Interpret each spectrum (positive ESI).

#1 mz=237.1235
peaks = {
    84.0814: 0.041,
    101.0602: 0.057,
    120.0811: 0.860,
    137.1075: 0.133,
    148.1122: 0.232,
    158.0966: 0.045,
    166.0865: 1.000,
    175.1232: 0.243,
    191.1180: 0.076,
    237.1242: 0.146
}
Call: The ion is C12H17N2O3+. Elutes at 108 s.

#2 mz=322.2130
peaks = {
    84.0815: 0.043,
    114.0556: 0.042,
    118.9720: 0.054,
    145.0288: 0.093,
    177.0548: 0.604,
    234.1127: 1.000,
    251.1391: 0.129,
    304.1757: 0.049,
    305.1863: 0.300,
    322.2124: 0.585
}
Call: Fragments: 305.1863 C17H25N2O3+, 251.1391 C13H19N2O3+, 234.1127 C13H16NO3+, 177.0548 C10H9O3+, 145.0288 C9H5O2+, 84.0815 C5H10N+. Likely formula C17H27N3O3 ([M+H]+, ion C17H28N3O3+). Likely class: Phenols. Elutes at 109 s.
Possible structures for C17H27N3O3 [M+H]+ (probability): COc1cc(C=CC(=O)NCCCNCCCCN)ccc1O (in silico): 18%; COc1cc(C=CC(=O)NCCCCNCCCN)ccc1O: 15%; not listed: 67%

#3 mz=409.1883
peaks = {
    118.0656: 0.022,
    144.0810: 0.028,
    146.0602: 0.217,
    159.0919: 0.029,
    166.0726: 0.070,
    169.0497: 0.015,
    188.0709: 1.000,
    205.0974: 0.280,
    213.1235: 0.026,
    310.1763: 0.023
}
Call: Assigned ions: 205.0974 C11H13N2O2+, 188.0709 C11H10NO2+. The ion is C22H25N4O4+. Likely class: Indoles and derivatives. Elutes at 116 s.
Possible structures for C11H12N2O2 [2M+H]+ (probability): Tryptophan, NC(Cc1c[nH]c2ccccc12)C(=O)O: 30%; not listed: 70%

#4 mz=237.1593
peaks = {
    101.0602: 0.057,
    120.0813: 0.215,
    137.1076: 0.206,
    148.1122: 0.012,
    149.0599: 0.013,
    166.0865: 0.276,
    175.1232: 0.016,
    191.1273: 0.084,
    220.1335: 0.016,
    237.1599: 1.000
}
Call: Fragment formulas: 166.0865 C9H12NO2+, 120.0813 C8H10N+. The ion is C13H21N2O2+. Elutes at 119 s.

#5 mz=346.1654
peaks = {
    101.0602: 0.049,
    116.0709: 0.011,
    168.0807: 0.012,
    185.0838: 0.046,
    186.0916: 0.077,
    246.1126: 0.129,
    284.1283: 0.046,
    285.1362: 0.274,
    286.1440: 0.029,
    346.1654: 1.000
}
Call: Peaks explained: 246.1126 C14H16NO3+, 186.0916 C12H12NO+. Formula only (level 4): ion C19H24NO5+; adduct uncertain. Elutes at 122 s.

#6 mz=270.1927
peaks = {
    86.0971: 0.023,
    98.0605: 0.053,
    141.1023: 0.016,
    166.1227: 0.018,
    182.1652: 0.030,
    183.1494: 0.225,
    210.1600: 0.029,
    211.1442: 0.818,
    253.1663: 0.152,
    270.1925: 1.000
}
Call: Fragments: 211.1442 C11H19N2O2+, 183.1494 C10H19N2O+. The ion is C12H24N5O2+. Likely class: Carboxylic acids and derivatives. Elutes at 123 s.

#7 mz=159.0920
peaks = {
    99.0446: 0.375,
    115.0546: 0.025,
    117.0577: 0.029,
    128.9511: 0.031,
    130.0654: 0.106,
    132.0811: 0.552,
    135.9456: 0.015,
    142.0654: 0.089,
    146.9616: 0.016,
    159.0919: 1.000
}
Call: Assigned ions: 142.0654 C10H8N+, 132.0811 C9H10N+, 130.0654 C9H8N+, 115.0546 C9H7+. The ion is C10H11N2+. Elutes at 124 s.

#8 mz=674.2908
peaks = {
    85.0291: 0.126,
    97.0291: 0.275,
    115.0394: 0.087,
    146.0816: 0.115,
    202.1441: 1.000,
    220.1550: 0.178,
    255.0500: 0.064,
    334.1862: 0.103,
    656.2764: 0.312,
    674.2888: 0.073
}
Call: Formula only (level 4): C34H41F2N3O9, [M+H]+. Elutes at 124 s.

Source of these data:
Organism: Mus musculus
Instrument: Q Exactive
Study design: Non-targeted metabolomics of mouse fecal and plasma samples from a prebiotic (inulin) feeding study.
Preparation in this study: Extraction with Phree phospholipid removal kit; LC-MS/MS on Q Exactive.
This injection: material: feces; treatment: inulin prebiotic; extract: Phree phospholipid removal kit
Study: Plasma and Fecal Samples
MassIVE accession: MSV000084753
